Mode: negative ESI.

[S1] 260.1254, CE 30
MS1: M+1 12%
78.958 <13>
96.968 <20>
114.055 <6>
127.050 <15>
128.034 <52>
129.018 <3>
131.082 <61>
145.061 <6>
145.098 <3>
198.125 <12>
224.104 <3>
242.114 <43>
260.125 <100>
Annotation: Ion formula C10H18N3O5-; adduct and structure open. Class: Carboxylic acids and derivatives. (p = 0.99). RT 9.8 min.
Assigned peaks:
  m/z 260.125 C10H18N3O5- (precursor)
  m/z 242.114 C10H16N3O4-
  m/z 224.104 C10H14N3O3-
  m/z 198.125 C9H16N3O2-
  m/z 145.098 C6H13N2O2-
  m/z 145.061 C5H9N2O3-
  m/z 131.082 C5H11N2O2-
  m/z 129.018 C5H5O4-
  m/z 128.034 C5H6NO3-
  m/z 127.050 C5H7N2O2-
  m/z 114.055 C5H8NO2-

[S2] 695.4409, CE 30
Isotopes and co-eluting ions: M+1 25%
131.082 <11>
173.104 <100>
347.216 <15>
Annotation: Unknown. RT 9.4 min.

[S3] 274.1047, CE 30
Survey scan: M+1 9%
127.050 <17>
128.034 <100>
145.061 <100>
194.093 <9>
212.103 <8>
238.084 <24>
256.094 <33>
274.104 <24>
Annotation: Ion formula C10H16N3O6-; adduct and structure open. Class: Carboxylic acids and derivatives. (p = 1.00). RT 9.5 min.
Assigned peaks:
  m/z 274.104 C10H16N3O6- (precursor)
  m/z 212.103 C9H14N3O3-
  m/z 194.093 C9H12N3O2-
  m/z 145.061 C5H9N2O3-
  m/z 128.034 C5H6NO3-
  m/z 127.050 C5H7N2O2-

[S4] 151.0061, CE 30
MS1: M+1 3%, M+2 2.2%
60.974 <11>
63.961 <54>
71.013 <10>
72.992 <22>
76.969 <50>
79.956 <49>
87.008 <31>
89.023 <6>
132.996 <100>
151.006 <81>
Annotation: Best ion formula, uncertain: C4H7O4S-. (p = 0.86). RT 9.5 min.
Assigned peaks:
  m/z 151.006 C4H7O4S- (precursor)
  m/z 132.996 C4H5O3S-
  m/z 89.023 C3H5O3-
  m/z 87.008 C3H3O3-
  m/z 76.969 CHO2S-
  m/z 72.992 C2HO3-
  m/z 71.013 C3H3O2-
  m/z 60.974 CHOS-

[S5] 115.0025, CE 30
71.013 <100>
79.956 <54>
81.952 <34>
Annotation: Ion formula C4H3O4-; adduct and structure open. May be an in-source fragment. (p = 0.91). RT 9.8 min.
Assigned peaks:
  m/z 71.013 C3H3O2-

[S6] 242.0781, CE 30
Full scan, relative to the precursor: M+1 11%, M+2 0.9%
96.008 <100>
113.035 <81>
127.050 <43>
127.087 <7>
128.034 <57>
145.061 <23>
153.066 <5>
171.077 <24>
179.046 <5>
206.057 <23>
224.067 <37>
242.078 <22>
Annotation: Ion formula C9H12N3O5-; adduct and structure open. Class: Carboxylic acids and derivatives. (p = 1.00). RT 9.1 min.
Assigned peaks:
  m/z 242.078 C9H12N3O5- (precursor)
  m/z 224.067 C9H10N3O4-
  m/z 206.057 C9H8N3O3-
  m/z 179.046 C8H7N2O3-
  m/z 171.077 C7H11N2O3-
  m/z 153.066 C7H9N2O2-
  m/z 145.061 C5H9N2O3-
  m/z 128.034 C5H6NO3-
  m/z 127.087 C6H11N2O-
  m/z 127.050 C5H7N2O2-
  m/z 113.035 C4H5N2O2-
  m/z 96.008 C4H2NO2-

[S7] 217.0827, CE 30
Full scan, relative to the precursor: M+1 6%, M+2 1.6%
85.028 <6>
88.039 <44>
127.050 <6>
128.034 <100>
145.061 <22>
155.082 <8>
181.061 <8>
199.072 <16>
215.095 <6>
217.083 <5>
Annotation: Ion formula C8H13N2O5-; adduct and structure open. Class: Carboxylic acids and derivatives. (p = 1.00). RT 8.9 min.
Assigned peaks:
  m/z 217.083 C8H13N2O5- (precursor)
  m/z 199.072 C8H11N2O4-
  m/z 181.061 C8H9N2O3-
  m/z 155.082 C7H11N2O2-
  m/z 145.061 C5H9N2O3-
  m/z 128.034 C5H6NO3-
  m/z 127.050 C5H7N2O2-
  m/z 88.039 C3H6NO2-
  m/z 85.028 C4H5O2-

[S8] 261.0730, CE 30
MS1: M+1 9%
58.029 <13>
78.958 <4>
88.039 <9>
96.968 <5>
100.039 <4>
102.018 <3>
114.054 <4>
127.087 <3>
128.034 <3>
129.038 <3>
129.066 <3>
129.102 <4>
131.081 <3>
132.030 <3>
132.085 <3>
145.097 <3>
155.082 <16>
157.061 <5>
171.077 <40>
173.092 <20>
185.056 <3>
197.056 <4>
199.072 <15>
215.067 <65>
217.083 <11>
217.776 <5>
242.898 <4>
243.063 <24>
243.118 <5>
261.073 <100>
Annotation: Ion formula C9H13N2O7-; adduct and structure open. Class: Carboxylic acids and derivatives. (p = 0.92). RT 9.8 min.
Assigned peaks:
  m/z 261.073 C9H13N2O7- (precursor)
  m/z 215.067 C8H11N2O5-
  m/z 199.072 C8H11N2O4-
  m/z 197.056 C8H9N2O4-
  m/z 185.056 C7H9N2O4-
  m/z 173.092 C7H13N2O3-
  m/z 171.077 C7H11N2O3-
  m/z 157.061 C6H9N2O3-
  m/z 155.082 C7H11N2O2-
  m/z 145.097 C6H13N2O2-
  m/z 132.030 C4H6NO4-
  m/z 131.081 C5H11N2O2-
  m/z 129.102 C6H13N2O-
  m/z 129.066 C5H9N2O2-
  m/z 128.034 C5H6NO3-
  m/z 127.087 C6H11N2O-
  m/z 114.054 C5H8NO2-
  m/z 102.018 C3H4NO3-
  m/z 100.039 C4H6NO2-
  m/z 88.039 C3H6NO2-
  m/z 58.029 C2H4NO-

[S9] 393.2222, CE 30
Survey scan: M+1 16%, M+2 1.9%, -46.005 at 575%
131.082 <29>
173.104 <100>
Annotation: Ion formula C13H29N8O6-; adduct and structure open. Another ion of the same compound would help confirm this. (p = 0.97). RT 9.4 min.
Assigned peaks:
  m/z 173.104 C6H13N4O2-
  m/z 131.082 C5H11N2O2-

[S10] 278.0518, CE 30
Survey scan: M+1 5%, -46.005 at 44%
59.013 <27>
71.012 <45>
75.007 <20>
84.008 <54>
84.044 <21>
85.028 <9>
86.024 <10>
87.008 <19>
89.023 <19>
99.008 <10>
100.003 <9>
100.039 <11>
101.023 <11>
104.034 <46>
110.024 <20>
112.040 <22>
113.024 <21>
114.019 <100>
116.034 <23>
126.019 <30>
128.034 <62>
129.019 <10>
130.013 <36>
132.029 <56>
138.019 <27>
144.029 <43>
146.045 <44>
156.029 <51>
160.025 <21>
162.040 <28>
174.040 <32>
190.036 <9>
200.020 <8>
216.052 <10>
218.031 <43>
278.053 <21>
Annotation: Ion formula C9H12NO9-; adduct and structure open. Class: Carboxylic acids and derivatives. (p = 0.98). RT 9.1 min.
Assigned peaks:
  m/z 218.031 C7H8NO7-
  m/z 216.052 C8H10NO6-
  m/z 200.020 C7H6NO6-
  m/z 190.036 C6H8NO6-
  m/z 174.040 C6H8NO5-
  m/z 162.040 C5H8NO5-
  m/z 160.025 C5H6NO5-
  m/z 156.029 C6H6NO4-
  m/z 146.045 C5H8NO4-
  m/z 144.029 C5H6NO4-
  m/z 138.019 C6H4NO3-
  m/z 132.029 C4H6NO4-
  m/z 130.013 C4H4NO4-
  m/z 129.019 C5H5O4-
  m/z 128.034 C5H6NO3-
  m/z 126.019 C5H4NO3-
  m/z 116.034 C4H6NO3-
  m/z 114.019 C4H4NO3-
  m/z 113.024 C5H5O3-
  m/z 112.040 C5H6NO2-
  m/z 110.024 C5H4NO2-
  m/z 104.034 C3H6NO3-
  m/z 101.023 C4H5O3-
  m/z 100.039 C4H6NO2-
  m/z 100.003 C3H2NO3-
  m/z 99.008 C4H3O3-
  m/z 89.023 C3H5O3-
  m/z 87.008 C3H3O3-
  m/z 86.024 C3H4NO2-
  m/z 85.028 C4H5O2-
  m/z 84.044 C4H6NO-
  m/z 84.008 C3H2NO2-
  m/z 75.007 C2H3O3-
  m/z 71.012 C3H3O2-
  m/z 59.013 C2H3O2-

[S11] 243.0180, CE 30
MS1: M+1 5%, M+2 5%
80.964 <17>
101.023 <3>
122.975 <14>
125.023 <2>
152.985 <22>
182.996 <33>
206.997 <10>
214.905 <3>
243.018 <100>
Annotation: Ion formula C6H11O8S-; adduct and structure open. Class: Organooxygen compounds. (p = 1.00). RT 8.9 min.
Assigned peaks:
  m/z 243.018 C6H11O8S- (precursor)
  m/z 206.997 C6H7O6S-
  m/z 182.996 C4H7O6S-
  m/z 152.985 C3H5O5S-
  m/z 125.023 C6H5O3-
  m/z 122.975 C2H3O4S-
  m/z 101.023 C4H5O3-
  m/z 80.964 HO3S-

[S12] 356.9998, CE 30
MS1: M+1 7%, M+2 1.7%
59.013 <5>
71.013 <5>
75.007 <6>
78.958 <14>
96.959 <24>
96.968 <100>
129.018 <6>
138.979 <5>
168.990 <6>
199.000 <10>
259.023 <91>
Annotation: Ion formula C6H15O13P2-; adduct and structure open. (p = 0.99). RT 9.7 min.
Assigned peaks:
  m/z 259.023 C6H12O9P-
  m/z 199.000 C4H8O7P-
  m/z 168.990 C3H6O6P-
  m/z 138.979 C2H4O5P-
  m/z 129.018 C5H5O4-
  m/z 96.968 H2O4P-
  m/z 78.958 O3P-
  m/z 75.007 C2H3O3-
  m/z 71.013 C3H3O2-
  m/z 59.013 C2H3O2-

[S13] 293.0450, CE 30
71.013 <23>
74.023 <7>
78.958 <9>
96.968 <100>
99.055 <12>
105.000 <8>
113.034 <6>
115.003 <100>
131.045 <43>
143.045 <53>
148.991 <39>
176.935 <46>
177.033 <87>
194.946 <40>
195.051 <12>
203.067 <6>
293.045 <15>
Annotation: C9H13N2O7S-; most likely C9H14N2O7S as [M-H]-. No structure assigned. Class: Carboxylic acids and derivatives. (p = 0.99). RT 9.3 min.
Assigned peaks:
  m/z 293.045 C9H13N2O7S- (precursor)
  m/z 203.067 C7H11N2O5-
  m/z 195.051 C6H11O7-
  m/z 177.033 C5H9N2O3S-
  m/z 148.991 C4H5O4S-
  m/z 143.045 C5H7N2O3-
  m/z 131.045 C4H7N2O3-
  m/z 115.003 C4H3O4-
  m/z 113.034 C4H5N2O2-
  m/z 105.000 C3H5O2S-
  m/z 99.055 C4H7N2O-
  m/z 74.023 C2H4NO2-
  m/z 71.013 C3H3O2-
Candidates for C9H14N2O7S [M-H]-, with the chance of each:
  NC(CSC(CC(=O)O)C(=O)O)C(=O)NCC(=O)O (in silico) 0.22
  other 0.78

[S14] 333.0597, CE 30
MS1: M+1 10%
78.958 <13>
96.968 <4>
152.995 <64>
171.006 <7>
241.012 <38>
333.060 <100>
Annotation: C9H18O11P-; most likely C9H19O11P as [M-H]-. No structure assigned. Class: Glycerophospholipids. (p = 1.00). RT 9.7 min.
Assigned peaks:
  m/z 333.060 C9H18O11P- (precursor)
  m/z 241.012 C6H10O8P-
  m/z 171.006 C3H8O6P-
  m/z 152.995 C3H6O5P-
  m/z 96.968 H2O4P-
  m/z 78.958 O3P-
Candidates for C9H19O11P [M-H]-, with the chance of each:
  Glycerylphosphoinositol, O=P(O)(OCC(O)CO)OC1C(O)C(O)C(O)C(O)C1O 0.49
  O=P(O)(OCC(O)CO)OC1OC(CO)C(O)C(O)C1O 0.07
  O=P(O)(OC(CO)CO)OC1C(O)C(O)C(O)C(O)C1O (in silico) 0.03
  other 0.41

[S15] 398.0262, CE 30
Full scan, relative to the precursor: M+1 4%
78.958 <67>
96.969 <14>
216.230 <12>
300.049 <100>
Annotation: C8H18NO13P2-; most likely C8H19NO13P2 as [M-H]-. No structure assigned. (p = 0.95). RT 9.3 min.
Assigned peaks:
  m/z 300.049 C8H15NO9P-
  m/z 96.969 H2O4P-
  m/z 78.958 O3P-

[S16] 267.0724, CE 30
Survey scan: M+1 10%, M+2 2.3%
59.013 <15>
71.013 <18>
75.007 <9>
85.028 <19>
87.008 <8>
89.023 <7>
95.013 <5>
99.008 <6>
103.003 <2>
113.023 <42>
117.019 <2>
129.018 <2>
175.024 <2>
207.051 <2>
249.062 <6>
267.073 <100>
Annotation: Ion formula C9H15O9-; adduct and structure open. (p = 1.00). RT 8.9 min.
Assigned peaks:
  m/z 267.073 C9H15O9- (precursor)
  m/z 249.062 C9H13O8-
  m/z 207.051 C7H11O7-
  m/z 175.024 C6H7O6-
  m/z 129.018 C5H5O4-
  m/z 117.019 C4H5O4-
  m/z 113.023 C5H5O3-
  m/z 103.003 C3H3O4-
  m/z 99.008 C4H3O3-
  m/z 95.013 C5H3O2-
  m/z 89.023 C3H5O3-
  m/z 87.008 C3H3O3-
  m/z 85.028 C4H5O2-
  m/z 75.007 C2H3O3-
  m/z 71.013 C3H3O2-
  m/z 59.013 C2H3O2-

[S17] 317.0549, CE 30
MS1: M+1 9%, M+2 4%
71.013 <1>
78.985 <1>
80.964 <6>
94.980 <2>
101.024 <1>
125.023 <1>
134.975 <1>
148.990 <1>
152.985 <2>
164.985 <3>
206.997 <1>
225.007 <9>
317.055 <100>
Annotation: C9H17O10S-; most likely C9H18O10S as [M-H]-. No structure assigned. (p = 0.99). RT 8.9 min.
Assigned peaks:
  m/z 317.055 C9H17O10S- (precursor)
  m/z 225.007 C6H9O7S-
  m/z 206.997 C6H7O6S-
  m/z 164.985 C4H5O5S-
  m/z 152.985 C3H5O5S-
  m/z 148.990 C4H5O4S-
  m/z 134.975 C3H3O4S-
  m/z 125.023 C6H5O3-
  m/z 101.024 C4H5O3-
  m/z 94.980 CH3O3S-
  m/z 80.964 HO3S-
  m/z 78.985 CH3O2S-
  m/z 71.013 C3H3O2-
Candidates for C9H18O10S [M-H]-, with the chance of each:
  O=S(=O)(O)CC1OC(OCC(O)CO)C(O)C(O)C1O 0.44
  O=S(=O)(O)CC1OC(OC(CO)CO)C(O)C(O)C1O 0.19
  other 0.37

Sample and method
Organism or sample type: Arabidopsis thaliana
Acquired on: Thermo Q Exactive HF hybrid Orbitrap
Material: plant tissue
Method: HILIC amide, negative mode
Project: Arabidopsis Nit1 knockout metabolomics
